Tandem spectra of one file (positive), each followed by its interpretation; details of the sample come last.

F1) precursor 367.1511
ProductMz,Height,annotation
118.066,0.13,C8H8N+
130.066,0.35,C9H8N+ indolylmethyl (quinolinium)
132.082,0.19,C9H10N+
144.081,0.44,C10H10N+
146.061,0.84,C9H8NO+
147.064,0.07,
156.082,0.33,C11H10N+
168.081,0.19,C12H10N+ loss of C5H13NO7
170.061,0.20,C11H8NO+ loss of C6H15NO6
172.062,0.13,C7H10NO4+ loss of C10H13NO3
182.062,0.07,
183.092,0.16,
188.071,1.00,C11H10NO2+ loss of C6H13NO5
189.075,0.10,
202.086,0.09,
218.066,0.14,
229.098,0.38,C13H13N2O2+ loss of C4H10O5
230.084,0.09,
258.114,0.15,C15H16NO3+ loss of C2H7NO4
276.124,0.12,C15H18NO4+ loss of C2H5NO3
303.134,0.11,C13H21NO7+•
332.114,0.22,C17H18NO6+ loss of H2O + NH3
Which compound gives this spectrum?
Level 2: 1-beta-D-Glucopyranosyl-L-tryptophan | C17H22N2O7 | [M+H]+ | NC(Cc1cn(C2OC(CO)C(O)C(O)C2O)c2ccccc12)C(=O)O. Retention time: 1.0 min.

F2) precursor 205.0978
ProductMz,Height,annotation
91.055,0.05,C7H7+ loss of C4H6N2O2
115.055,0.19,C9H7+ loss of C2H6N2O2
116.060,0.04,
117.059,0.12,C8H7N+•
118.066,1.00,C8H8N+ loss of C3H5NO2
119.070,0.07,
128.053,0.02,
130.067,0.16,C9H8N+ indolylmethyl (quinolinium)
131.070,0.03,
132.081,0.21,C9H10N+ loss of C2H3NO2
133.084,0.02,
142.066,0.22,C10H8N+ loss of CH5NO2
143.074,0.42,C10H9N+•
144.081,0.36,C10H10N+ loss of CH3NO2
145.084,0.03,
146.061,0.89,C9H8NO+ loss of C2H5NO
147.062,0.05,
159.093,0.10,C10H11N2+ tryptophan immonium
160.082,0.02,
170.061,0.18,C11H8NO+ loss of H2O + NH3
178.055,0.02,
188.071,0.09,C11H10NO2+ loss of NH3
Identity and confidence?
Neutral formula C11H12N2O2 ([M+H]+); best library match Tryptophan, SMILES C(c1c[nH]c2ccccc12)C(N)C(=O)O. No standard was run, so an isomer is possible. Retention time: 1.0 min.

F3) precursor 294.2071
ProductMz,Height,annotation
98.975,0.05,
119.050,0.06,C8H7O+ loss of C9H21NO2
135.118,0.05,C10H15+ loss of C7H13NO3
149.013,0.04,
149.063,0.05,
176.145,0.07,C12H18N+ loss of C5H10O3
178.079,0.05,
188.136,0.06,
190.161,0.23,C13H20N+ loss of C4H8O3
204.100,0.05,
206.119,0.31,C12H16NO2+ loss of C5H12O
207.122,0.05,
234.149,0.77,C14H20NO2+ loss of C3H8O
243.021,0.08,
246.010,0.07,
248.202,0.18,C16H26NO+ loss of CH2O2
249.205,0.06,
258.182,0.07,
261.028,0.12,
276.192,0.10,
294.207,1.00,C17H28NO3+ precursor
Best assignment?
Likely formula C17H27NO3 ([M+H]+, ion C17H28NO3+). Retention time: 2.3 min.

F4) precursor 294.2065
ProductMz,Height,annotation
162.128,0.10,
168.100,0.08,
176.142,0.02,
188.144,0.03,C13H18N+ loss of C4H10O3
190.047,0.02,
190.160,0.19,C13H20N+ loss of C4H8O3
206.118,0.35,C12H16NO2+ loss of C5H12O
206.154,0.08,C13H20NO+ loss of C4H8O2
207.124,0.05,
216.141,0.03,
218.155,0.05,C14H20NO+ loss of C3H8O2
221.141,0.07,
234.150,0.70,C14H20NO2+ loss of C3H8O
235.155,0.12,
237.110,0.02,
248.202,0.18,C16H26NO+ loss of CH2O2
249.204,0.03,
250.217,0.02,
258.186,0.09,C17H24NO+ loss of 2 H2O
276.198,0.16,C17H26NO2+ loss of H2O
277.200,0.03,
294.207,1.00,C17H28NO3+ precursor
Best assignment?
Composition C17H28NO3+; not identified further. Retention time: 2.3 min.

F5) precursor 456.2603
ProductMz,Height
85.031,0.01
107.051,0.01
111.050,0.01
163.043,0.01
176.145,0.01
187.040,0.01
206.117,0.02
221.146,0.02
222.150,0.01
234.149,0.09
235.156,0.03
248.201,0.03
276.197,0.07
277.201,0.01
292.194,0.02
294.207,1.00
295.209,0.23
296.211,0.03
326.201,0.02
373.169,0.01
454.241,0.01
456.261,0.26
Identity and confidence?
Not annotated. Retention time: 2.3 min.

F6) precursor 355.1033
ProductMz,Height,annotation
89.040,0.01,
107.050,0.01,
117.035,0.05,C8H5O+
135.045,0.13,C8H7O2+
136.048,0.01,
145.029,0.15,C9H5O2+
146.033,0.02,
163.040,1.00,C9H7O3+ loss of C7H12O6
164.043,0.08,
Best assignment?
[M+H]+ of Chlorogenic Acid (C16H18O9); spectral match. OC(=O)C1(O)CC(O)C(O)C(OC(=O)C=Cc2ccc(O)c(O)c2)C1 The spectrum does not separate it from Cryptochlorogenic acid (O=C(C=Cc1ccc(O)c(O)c1)OC1C(O)CC(O)(C(=O)O)CC1O). Retention time: 2.4 min.

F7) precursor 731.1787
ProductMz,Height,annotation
163.040,0.13,C9H7O3+
185.020,0.01,
215.054,0.02,
359.075,0.02,
374.077,0.02,
377.085,1.00,
378.088,0.16,
379.090,0.03,
411.065,0.01,
429.062,0.01,
585.113,0.02,
What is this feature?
Composition C32H36NaO18+; not identified further. Retention time: 2.5 min.

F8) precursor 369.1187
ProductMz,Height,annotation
117.035,0.12,C8H5O+
135.043,0.01,
145.029,0.74,C9H5O2+
146.033,0.05,
147.045,0.04,
149.060,0.15,C9H9O2+
150.065,0.02,
163.040,0.08,C9H7O3+
177.055,1.00,C10H9O3+ loss of C7H12O6
178.059,0.11,
179.058,0.02,
195.066,0.01,
Which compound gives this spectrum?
3-O-Feruloylquinic acid, COc1cc(C=CC(=O)OC2CC(O)(C(=O)O)CC(O)C2O)ccc1O or a close isomer (C17H20O9, [M+H]+). Likely class: Organooxygen compounds. Retention time: 2.5 min.
Candidates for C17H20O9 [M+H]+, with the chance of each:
3-O-Feruloylquinic acid, COc1cc(C=CC(=O)OC2CC(O)(C(=O)O)CC(O)C2O)ccc1O (0.35)
COc1ccc(C=CC(=O)OC2CC(O)(C(=O)O)CC(O)C2O)cc1O (0.08)
4-Feruloylquinic acid, COc1cc(C=CC(=O)OC2C(O)CC(O)(C(=O)O)CC2O)ccc1O (0.04)
none of these (0.53)

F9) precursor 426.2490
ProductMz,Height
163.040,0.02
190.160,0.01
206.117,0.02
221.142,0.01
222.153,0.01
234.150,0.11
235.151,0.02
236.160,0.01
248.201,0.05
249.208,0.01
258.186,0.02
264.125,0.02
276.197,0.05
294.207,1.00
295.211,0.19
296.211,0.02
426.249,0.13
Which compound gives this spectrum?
No annotation. Retention time: 2.6 min.

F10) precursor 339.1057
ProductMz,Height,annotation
95.086,0.05,C7H11+
105.037,0.05,
117.036,0.07,
119.050,0.20,C8H7O+
134.090,0.04,
145.029,0.34,C9H5O2+ loss of C7H14O6
146.031,0.06,
146.988,0.05,
147.045,1.00,C9H7O2+ loss of C7H12O6
148.050,0.06,
149.059,0.06,
163.040,0.05,C9H7O3+ loss of C7H12O5
177.055,0.58,C10H9O3+ loss of C6H10O5
178.062,0.06,
181.059,0.05,
195.068,0.05,
201.007,0.05,
205.100,0.05,
257.073,0.04,
311.053,0.04,
337.179,0.04,
What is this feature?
Composition C16H19O8+; not identified further. Retention time: 2.8 min.

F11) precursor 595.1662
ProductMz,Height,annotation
295.060,0.29,C17H11O5+
307.060,0.29,
325.071,1.00,C18H13O6+
326.076,0.19,
337.071,0.80,C19H13O6+
349.071,0.34,
355.083,0.49,C19H15O7+
379.081,0.88,
380.086,0.16,
391.081,0.38,
403.083,0.36,
409.092,0.53,
421.092,0.48,
427.101,0.35,
439.102,0.45,
457.112,0.62,
458.116,0.16,
475.122,0.16,
481.115,0.21,C25H21O10+ loss of C2H10O5
499.121,0.15,
523.123,0.18,
541.132,0.16,
Which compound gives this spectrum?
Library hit: Vicenin 2; C27H30O15; [M+H]+; O=c1cc(-c2ccc(O)cc2)oc2c(C3OC(CO)C(O)C(O)C3O)c(O)c(C3OC(CO)C(O)C(O)C3O)c(O)c12. The spectrum does not separate it from 5,7-dihydroxy-3-(4-hydroxyphenyl)-6,8-bis[3,4,5-trihydroxy-6-(hydroxymethyl)oxan-2-yl]chromen-4-one (O=c1c(-c2ccc(O)cc2)coc2c(C3OC(CO)C(O)C(O)C3O)c(O)c(C3OC(CO)C(O)C(O)C3O)c(O)c12). Retention time: 3.0 min.

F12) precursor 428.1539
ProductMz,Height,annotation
127.039,0.02,
184.075,0.03,C10H11NNaO+
185.041,0.03,
257.101,0.01,
267.086,0.05,C11H16NaO6+ loss of C6H11NO4
269.063,0.03,
284.113,0.05,C11H19NNaO6+ loss of C6H8O4
294.094,0.02,
311.079,0.03,C14H15O8+ loss of C3H12NNaO2
329.086,0.42,C12H18NaO9+ loss of C5H9NO
330.088,0.05,
339.142,0.12,C15H24NaO7+ loss of C2H3NO3
340.148,0.02,
341.119,0.02,
356.094,0.07,
366.154,0.09,C16H25NNaO7+ loss of CH2O3
368.134,0.03,C15H23NNaO8+ loss of C2H4O2
401.143,0.52,C16H26NaO10+ loss of HCN
402.144,0.09,
403.148,0.02,
410.140,0.02,
428.153,1.00,C17H27NNaO10+ precursor
Which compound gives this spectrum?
Likely formula C17H27NO10 ([M+Na]+, ion C17H27NNaO10+). Retention time: 3.0 min.
Candidates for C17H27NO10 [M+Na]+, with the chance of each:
CC(C)C(C#N)OC1OC(COC(=O)CC(C)(O)CC(=O)O)C(O)C(O)C1O (in silico) (0.09)
CCC(C)(C#N)OC1OC(COC(=O)CC(C)(O)CC(=O)O)C(O)C(O)C1O (in silico) (0.09)
none of these (0.82)

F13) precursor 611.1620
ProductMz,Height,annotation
177.055,0.11,
287.056,0.33,C15H11O6+
288.056,0.05,
299.056,0.44,C16H11O6+
300.059,0.06,
301.067,0.06,
325.074,0.06,C18H13O6+
329.067,1.00,C17H13O7+
330.069,0.17,
339.090,0.14,
353.068,0.33,C19H13O7+
354.067,0.10,
365.065,0.08,
367.083,0.05,C20H15O7+
377.067,0.08,
383.076,0.13,
395.077,0.25,
396.085,0.04,
413.087,0.20,
431.100,0.22,C21H19O10+ loss of C6H12O6
449.108,0.15,
609.237,0.09,
Best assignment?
Composition C27H31O16+; not identified further. Retention time: 3.1 min.

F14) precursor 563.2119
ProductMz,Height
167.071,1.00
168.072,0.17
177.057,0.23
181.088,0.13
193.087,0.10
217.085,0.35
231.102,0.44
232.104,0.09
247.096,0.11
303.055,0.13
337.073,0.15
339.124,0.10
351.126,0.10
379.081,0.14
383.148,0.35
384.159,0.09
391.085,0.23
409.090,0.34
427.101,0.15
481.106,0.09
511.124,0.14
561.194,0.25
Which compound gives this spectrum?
No annotation. Retention time: 3.1 min.

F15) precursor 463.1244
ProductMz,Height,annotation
283.062,0.08,C16H11O5+ loss of C6H12O6
301.072,0.06,C16H13O6+ loss of C6H10O5
313.072,1.00,C17H13O6+ loss of C5H10O5
314.075,0.24,
315.079,0.04,
325.072,0.04,C18H13O6+ loss of C4H10O5
327.086,0.04,
338.079,0.03,
339.088,0.23,C19H15O6+ loss of C3H8O5
340.090,0.06,
343.083,0.54,C18H15O7+ loss of C4H8O4
344.085,0.13,
353.103,0.20,C20H17O6+ loss of C2H6O5
354.105,0.04,
367.083,0.27,C20H15O7+ loss of C2H8O4
368.085,0.06,
379.082,0.08,C21H15O7+ loss of CH8O4
381.097,0.04,C21H17O7+ loss of CH6O4
391.082,0.11,
397.093,0.04,
409.092,0.11,
427.104,0.09,C22H19O9+ loss of 2 H2O
What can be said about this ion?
Composition C22H23O11+; not identified further. Retention time: 3.2 min.

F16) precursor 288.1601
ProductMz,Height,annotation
91.055,0.04,C7H7+ benzyl/tropylium
96.082,0.03,C6H10N+ loss of C11H12O3
119.050,0.16,C8H7O+ loss of C9H15NO2
120.053,0.02,
122.097,0.03,C8H12N+ loss of C9H10O3
124.113,0.22,C8H14N+ loss of C9H8O3
125.117,0.02,
142.124,0.41,C8H16NO+ loss of C9H6O2
143.127,0.04,
147.045,1.00,C9H7O2+ coumaroyl acylium
148.049,0.09,
288.160,0.13,C17H22NO3+ precursor
What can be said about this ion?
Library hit: Thesinine; C17H21NO3; [M+H]+; O=C(C=Cc1ccc(O)cc1)OCC1CCN2CCCC12. Retention time: 3.3 min.

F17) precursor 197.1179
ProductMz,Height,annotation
79.055,0.09,C6H7+ loss of C5H10O3
81.071,0.06,C6H9+ loss of C5H8O3
91.055,0.57,C7H7+ loss of C4H10O3
93.072,0.15,
95.050,0.10,C6H7O+ loss of C5H10O2
103.056,0.07,C8H7+ loss of C3H10O3
105.071,0.82,C8H9+ loss of C3H8O3
107.086,0.48,C8H11+ loss of C3H6O3
109.066,0.07,C7H9O+ loss of C4H8O2
109.103,0.07,C8H13+ loss of C3H4O3
115.056,0.07,C9H7+ loss of C2H10O3
117.073,0.07,
118.078,0.10,C9H10+•
119.086,0.13,C9H11+ loss of C2H6O3
131.087,0.09,C10H11+ loss of CH6O3
133.103,1.00,C10H13+ loss of CH2O2 + H2O
134.105,0.09,
135.118,0.14,C10H15+ loss of CH2O3
137.097,0.08,C9H13O+ loss of C2H4O2
146.074,0.06,
161.097,0.24,C11H13O+ loss of 2 H2O
179.108,0.28,C11H15O2+ loss of H2O
Annotation?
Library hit: Loliolide; C11H16O3; [M+H]+; CC1(C)CC(O)CC2(C)OC(=O)C=C12. Retention time: 3.3 min.

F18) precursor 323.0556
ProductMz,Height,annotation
133.030,0.06,C8H5O2+ loss of C10H6O4
165.072,0.05,
183.082,0.04,
195.080,0.08,
197.061,0.05,
205.066,0.07,C15H9O+ loss of C3H2O5
211.077,0.06,
221.060,0.14,
223.076,0.10,C15H11O2+ loss of C3O4
225.056,0.06,C14H9O3+ loss of C4H2O3
239.070,0.12,
249.055,0.18,C16H9O3+ loss of C2H2O3
250.061,0.05,
251.072,0.04,C16H11O3+ loss of C2O3
253.051,0.07,C15H9O4+ loss of C3H2O2
267.066,0.28,C16H11O4+ loss of C2O2
268.070,0.04,
277.051,0.11,C17H9O4+ loss of CH2O2
279.066,0.13,C17H11O4+ loss of CO2
281.046,0.10,C16H9O5+ loss of C2H2O
295.060,0.08,
323.055,1.00,C18H11O6+ precursor
Annotation?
Likely formula C18H10O6 ([M+H]+, ion C18H11O6+). Retention time: 3.8 min.

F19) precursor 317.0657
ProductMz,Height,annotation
95.089,0.03,
131.005,0.06,
137.023,0.04,
139.113,0.04,
148.050,0.04,
149.059,0.04,
153.018,0.04,
153.053,0.04,
155.086,0.04,
229.053,0.04,
245.048,0.03,
256.039,0.03,
257.047,0.06,C14H9O5+ loss of C2H4O2
267.064,0.04,
274.050,0.08,
284.063,0.06,
299.099,0.10,
301.037,0.15,C15H9O7+ loss of CH4
302.044,1.00,C15H10O7+•
303.044,0.13,
304.048,0.06,
317.064,0.34,C16H13O7+ precursor
Best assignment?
Composition C16H13O7+; not identified further. Retention time: 4.3 min.

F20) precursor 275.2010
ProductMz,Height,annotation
79.057,0.11,
81.071,0.12,
91.056,0.46,C7H7+ loss of C11H20O2
93.070,0.24,C7H9+ loss of C11H18O2
105.071,1.00,C8H9+ loss of C10H18O2
107.050,0.15,C7H7O+ loss of C11H20O
107.086,0.12,C8H11+ loss of C10H16O2
117.070,0.29,C9H9+ loss of C9H18O2
119.085,0.65,C9H11+ loss of C9H16O2
121.100,0.17,
129.070,0.15,C10H9+ loss of C8H18O2
131.086,0.46,C10H11+ loss of C8H16O2
133.102,0.75,C10H13+ loss of C8H14O2
134.106,0.22,
143.087,0.13,C11H11+ loss of C7H16O2
145.102,0.37,C11H13+ loss of C7H14O2
147.116,0.29,
159.119,0.28,
161.134,0.13,C12H17+ loss of C6H10O2
163.112,0.14,C11H15O+ loss of C7H12O
169.100,0.14,
275.201,0.25,C18H27O2+ precursor
Annotation?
Composition C18H27O2+; not identified further. Likely class: Fatty Acyls. Retention time: 4.5 min.

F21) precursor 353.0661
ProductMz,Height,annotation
135.045,0.03,C8H7O2+
146.037,0.11,C9H6O2+•
150.032,0.04,
151.039,0.04,C8H7O3+
164.011,0.04,
164.047,0.05,
165.019,0.12,C8H5O4+ loss of C11H8O3
177.019,0.04,C9H5O4+ loss of C10H8O3
178.027,0.28,C9H6O4+•
179.034,0.53,C9H7O4+ loss of C10H6O3
180.038,0.05,
191.035,0.04,C10H7O4+ loss of C9H6O3
192.042,0.06,
208.037,0.07,C10H8O5+•
282.053,0.05,
309.077,0.04,C18H13O5+ loss of CO2
310.048,0.20,C17H10O6+•
311.051,0.04,
337.035,0.05,
338.042,0.61,C18H10O7+•
339.046,0.11,
353.066,1.00,C19H13O7+ precursor
Annotation?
Level 2: Daphnoretin | C19H12O7 | [M+H]+ | COc1cc2cc(Oc3ccc4ccc(=O)oc4c3)c(=O)oc2cc1O. Retention time: 4.6 min.

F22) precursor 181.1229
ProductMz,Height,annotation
77.040,0.10,C6H5+ loss of C5H12O2
79.056,0.23,
81.072,0.10,
91.055,0.65,C7H7+ loss of C4H10O2
93.071,0.56,C7H9+ loss of C4H8O2
95.086,0.17,C7H11+ loss of C4H6O2
105.071,0.41,C8H9+ loss of C3H8O2
107.086,1.00,C8H11+ loss of C3H6O2
119.086,0.37,C9H11+ loss of C2H6O2
120.094,0.10,
121.065,0.33,C8H9O+ loss of C3H8O
121.101,0.51,C9H13+ loss of C2H4O2
123.081,0.13,C8H11O+ loss of C3H6O
129.069,0.08,
130.079,0.11,C10H10+•
135.082,0.10,
135.117,0.82,C10H15+ loss of CH2O2
139.076,0.15,C8H11O2+ loss of C3H6
145.102,0.38,C11H13+ loss of 2 H2O
163.112,0.64,C11H15O+ loss of H2O
164.115,0.11,
181.122,0.42,C11H17O2+ precursor
What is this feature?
Formula C11H16O2, ion [M+H]+. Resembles Dihydroactinidiolide (CC1(C)CCCC2(C)OC(=O)C=C12) but not peak for peak; possibly an isomer. Retention time: 4.6 min.

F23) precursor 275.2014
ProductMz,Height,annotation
79.056,0.08,C6H7+ loss of C12H20O2
81.071,0.07,C6H9+ loss of C12H18O2
91.054,0.11,C7H7+ loss of C11H20O2
95.088,0.10,
103.056,0.08,
105.070,0.22,C8H9+ loss of C10H18O2
107.050,0.12,C7H7O+ loss of C11H20O
109.066,0.09,C7H9O+ loss of C11H18O
119.088,0.15,
121.067,0.08,C8H9O+ loss of C10H18O
123.045,0.90,C7H7O2+ loss of C11H20
124.048,0.07,
131.088,0.11,
133.102,0.11,C10H13+ loss of C8H14O2
135.081,0.17,C9H11O+ loss of C9H16O
137.060,1.00,C8H9O2+ loss of C10H18
138.065,0.12,
145.102,0.07,C11H13+ loss of C7H14O2
147.117,0.12,C11H15+ loss of C7H12O2
149.061,0.11,C9H9O2+ loss of C9H18
163.076,0.28,C10H11O2+ loss of C8H16
275.203,0.09,C18H27O2+ precursor
Which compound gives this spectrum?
Composition C18H27O2+; not identified further. Retention time: 4.8 min.

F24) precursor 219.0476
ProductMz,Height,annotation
77.040,1.00,C6H5+ phenyl
78.046,0.17,
79.054,0.04,
81.035,0.11,C5H5O+ loss of C7H6OS
91.055,0.06,C7H7+ loss of C5H4O2S
94.042,0.10,
95.050,0.45,C6H7O+ loss of C6H4OS
97.011,0.26,C5H5S+ loss of C7H6O2
105.046,0.35,
115.007,0.04,
115.056,0.04,C9H7+ loss of C3H4O2S
125.007,0.20,C6H5OS+ loss of C6H6O
127.002,0.03,
129.071,0.04,C10H9+ loss of C2H2O2S
133.063,0.04,
141.001,0.63,C6H5O2S+ loss of C6H6
145.065,0.05,C10H9O+ loss of C2H2OS
154.075,0.03,
159.118,0.03,
162.070,0.07,
177.054,0.06,
219.047,0.29,C12H11O2S+ precursor
What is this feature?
Best structure, with high confidence: Diphenylsulfone, O=S(=O)(c1ccccc1)c1ccccc1 (C12H10O2S, [M+H]+). Retention time: 4.9 min.
Candidates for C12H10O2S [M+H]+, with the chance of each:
Diphenylsulfone, O=S(=O)(c1ccccc1)c1ccccc1 (0.94)
none of these (0.06)

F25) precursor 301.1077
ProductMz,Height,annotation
107.050,0.63,C7H7O+ loss of C10H10O4
121.065,0.20,C8H9O+ loss of C9H8O4
135.045,1.00,C8H7O2+ loss of C9H10O3
135.081,0.12,C9H11O+ loss of C8H6O4
136.049,0.08,
137.025,0.17,C7H5O3+ loss of C10H12O2
137.061,0.31,C8H9O2+ loss of C9H8O3
138.066,0.06,
139.076,0.18,C8H11O2+ loss of C9H6O3
147.044,0.27,C9H7O2+ loss of C8H10O3
149.061,0.23,C9H9O2+ loss of C8H8O3
151.076,0.30,C9H11O2+ loss of C8H6O3
163.040,0.93,C9H7O3+ loss of C8H10O2
163.076,0.15,C10H11O2+ loss of C7H6O3
164.042,0.07,
164.083,0.14,
167.071,0.28,C9H11O3+ loss of C8H6O2
213.091,0.12,
241.087,0.07,C15H13O3+ loss of C2H4O2
243.102,0.08,C15H15O3+ loss of C2H2O2
273.112,0.22,
283.097,0.11,
What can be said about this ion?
Likely formula C17H16O5 ([M+H]+, ion C17H17O5+). Retention time: 5.0 min.
Candidates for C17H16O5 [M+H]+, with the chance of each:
COc1ccc(C2COc3cc(O)ccc3C2=O)c(OC)c1 (0.11)
none of these (0.89)

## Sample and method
Source: Ceratotherium simum simum
MS platform: maXis
Study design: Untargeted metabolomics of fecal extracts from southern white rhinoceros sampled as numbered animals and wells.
This injection: material: feces; method: C18 RP-UHPLC, positive mode, Bruker maXis Impact; extract: methanol
Data set: SD Zoo - TheWilds - Maxis
Tags: Rhino, fecal
MassIVE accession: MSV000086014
